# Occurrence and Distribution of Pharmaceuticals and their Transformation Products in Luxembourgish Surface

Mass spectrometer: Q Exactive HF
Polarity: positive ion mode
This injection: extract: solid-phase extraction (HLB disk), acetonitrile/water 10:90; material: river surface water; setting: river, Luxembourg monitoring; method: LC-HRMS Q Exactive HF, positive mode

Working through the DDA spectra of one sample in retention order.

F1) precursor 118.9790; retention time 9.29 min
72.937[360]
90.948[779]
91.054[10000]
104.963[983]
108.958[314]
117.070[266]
Unknown.

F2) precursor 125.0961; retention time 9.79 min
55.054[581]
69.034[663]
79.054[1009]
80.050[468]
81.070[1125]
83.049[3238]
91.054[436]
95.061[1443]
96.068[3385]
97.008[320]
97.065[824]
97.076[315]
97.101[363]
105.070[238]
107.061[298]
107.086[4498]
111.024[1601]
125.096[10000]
The ion is C8H13O+.
Peak assignments: m/z 125.096 C8H13O+ precursor | m/z 107.086 C8H11+ | m/z 97.101 C7H13+ | m/z 97.065 C6H9O+ | m/z 91.054 C7H7+ | m/z 83.049 C5H7O+ | m/z 81.070 C6H9+ | m/z 79.054 C6H7+ | m/z 69.034 C4H5O+ | m/z 55.054 C4H7+

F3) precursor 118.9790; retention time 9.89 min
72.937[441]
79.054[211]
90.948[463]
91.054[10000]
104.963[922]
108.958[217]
No annotation.

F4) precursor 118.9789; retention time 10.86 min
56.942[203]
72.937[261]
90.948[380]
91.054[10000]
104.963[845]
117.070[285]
Unknown.

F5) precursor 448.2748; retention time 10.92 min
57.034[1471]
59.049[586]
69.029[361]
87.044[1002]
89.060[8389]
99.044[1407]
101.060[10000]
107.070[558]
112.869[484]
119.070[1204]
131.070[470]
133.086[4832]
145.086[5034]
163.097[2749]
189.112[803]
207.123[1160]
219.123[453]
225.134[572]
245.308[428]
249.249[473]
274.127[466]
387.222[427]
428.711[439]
C18H42NO11+; most likely C18H38O11 as [M+NH4]+. No structure assigned. Class: Organooxygen compounds.
Peak assignments: m/z 387.222 C16H35O10+ | m/z 225.134 C9H21O6+ | m/z 219.123 C10H19O5+ | m/z 207.123 C9H19O5+ | m/z 189.112 C9H17O4+ | m/z 163.097 C7H15O4+ | m/z 145.086 C7H13O3+ | m/z 133.086 C6H13O3+ | m/z 131.070 C6H11O3+ | m/z 119.070 C5H11O3+ | m/z 107.070 C4H11O3+ | m/z 101.060 C5H9O2+ | m/z 99.044 C5H7O2+ | m/z 89.060 C4H9O2+ | m/z 87.044 C4H7O2+ | m/z 59.049 C3H7O+ | m/z 57.034 C3H5O+

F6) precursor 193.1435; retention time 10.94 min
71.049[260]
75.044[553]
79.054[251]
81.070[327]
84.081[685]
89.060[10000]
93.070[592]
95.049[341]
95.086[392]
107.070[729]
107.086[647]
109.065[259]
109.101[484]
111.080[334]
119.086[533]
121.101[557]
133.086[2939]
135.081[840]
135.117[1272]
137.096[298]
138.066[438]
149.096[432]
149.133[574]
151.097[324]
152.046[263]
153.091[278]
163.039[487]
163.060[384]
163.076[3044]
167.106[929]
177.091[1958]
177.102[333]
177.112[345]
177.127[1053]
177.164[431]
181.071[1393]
C9H21O4+; most likely C9H20O4 as [M+H]+. No structure assigned.
Peak assignments: m/z 133.086 C6H13O3+ | m/z 121.101 C9H13+ | m/z 109.101 C8H13+ | m/z 107.086 C8H11+ | m/z 107.070 C4H11O3+ | m/z 93.070 C7H9+ | m/z 89.060 C4H9O2+ | m/z 75.044 C3H7O2+

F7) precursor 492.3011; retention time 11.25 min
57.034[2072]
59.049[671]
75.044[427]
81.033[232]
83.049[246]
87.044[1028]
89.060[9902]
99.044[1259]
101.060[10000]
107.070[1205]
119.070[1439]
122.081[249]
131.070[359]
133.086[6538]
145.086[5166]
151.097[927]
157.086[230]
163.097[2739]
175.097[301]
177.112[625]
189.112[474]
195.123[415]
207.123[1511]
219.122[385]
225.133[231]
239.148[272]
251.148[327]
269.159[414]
C20H46NO12+; most likely C20H42O12 as [M+NH4]+. No structure assigned.
Peak assignments: m/z 269.159 C11H25O7+ | m/z 207.123 C9H19O5+ | m/z 195.123 C8H19O5+ | m/z 189.112 C9H17O4+ | m/z 177.112 C8H17O4+ | m/z 163.097 C7H15O4+ | m/z 151.097 C6H15O4+ | m/z 145.086 C7H13O3+ | m/z 133.086 C6H13O3+ | m/z 119.070 C5H11O3+ | m/z 107.070 C4H11O3+ | m/z 101.060 C5H9O2+ | m/z 99.044 C5H7O2+ | m/z 89.060 C4H9O2+ | m/z 87.044 C4H7O2+ | m/z 75.044 C3H7O2+ | m/z 59.049 C3H7O+ | m/z 57.034 C3H5O+
Candidates for C20H42O12 [M+NH4]+, with the chance of each: OCCOCCOCCOCC(O)COCCOCC(O)COCCOCCOCCO (in silico), p=0.14 | something else, p=0.86

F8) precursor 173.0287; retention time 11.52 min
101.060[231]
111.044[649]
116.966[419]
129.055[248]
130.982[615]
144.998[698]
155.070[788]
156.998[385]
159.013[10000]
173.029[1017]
Unassigned.

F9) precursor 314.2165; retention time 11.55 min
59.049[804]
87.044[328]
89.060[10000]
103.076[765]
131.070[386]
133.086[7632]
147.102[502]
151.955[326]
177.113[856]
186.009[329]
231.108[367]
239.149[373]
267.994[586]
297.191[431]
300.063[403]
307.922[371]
C13H32NO7+; most likely C13H28O7 as [M+NH4]+. No structure assigned. Class: Organooxygen compounds.
Peak assignments: m/z 297.191 C13H29O7+ | m/z 147.102 C7H15O3+ | m/z 133.086 C6H13O3+ | m/z 103.076 C5H11O2+ | m/z 89.060 C4H9O2+ | m/z 59.049 C3H7O+
Candidates for C13H28O7 [M+NH4]+, with the chance of each: hexaethylene glycol monomethyl ether, COCCOCCOCCOCCOCCOCCO, p=0.30 | OCCCOCCOCCOCCOCCOCCO, p=0.25 | CC(O)COCCOCCOCCOCCOCCO, p=0.07 | something else, p=0.38

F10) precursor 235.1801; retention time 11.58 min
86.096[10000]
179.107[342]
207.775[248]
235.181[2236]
C14H23N2O+; most likely C14H22N2O as [M+H]+. No structure assigned.
Peak assignments: m/z 235.181 C14H23N2O+ precursor | m/z 86.096 C5H12N+

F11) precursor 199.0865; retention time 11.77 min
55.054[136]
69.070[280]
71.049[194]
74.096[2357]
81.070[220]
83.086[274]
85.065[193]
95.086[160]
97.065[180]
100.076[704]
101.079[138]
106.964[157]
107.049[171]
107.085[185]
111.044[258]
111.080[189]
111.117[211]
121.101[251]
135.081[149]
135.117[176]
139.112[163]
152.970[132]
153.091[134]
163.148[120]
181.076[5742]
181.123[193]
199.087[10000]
C12H11N2O+; most likely C12H10N2O as [M+H]+. No structure assigned.
Peak assignments: m/z 199.087 C12H11N2O+ precursor | m/z 181.076 C12H9N2+
Candidates for C12H10N2O [M+H]+, with the chance of each: OCc1nccc2c1[nH]c1ccccc12, p=0.18 | 9H-pyrido[3,4-b]indol-3-ylmethanol, OCc1cc2c(cn1)[nH]c1ccccc12, p=0.09 | something else, p=0.73

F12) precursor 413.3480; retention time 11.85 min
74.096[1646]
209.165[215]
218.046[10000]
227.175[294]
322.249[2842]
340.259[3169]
No annotation.
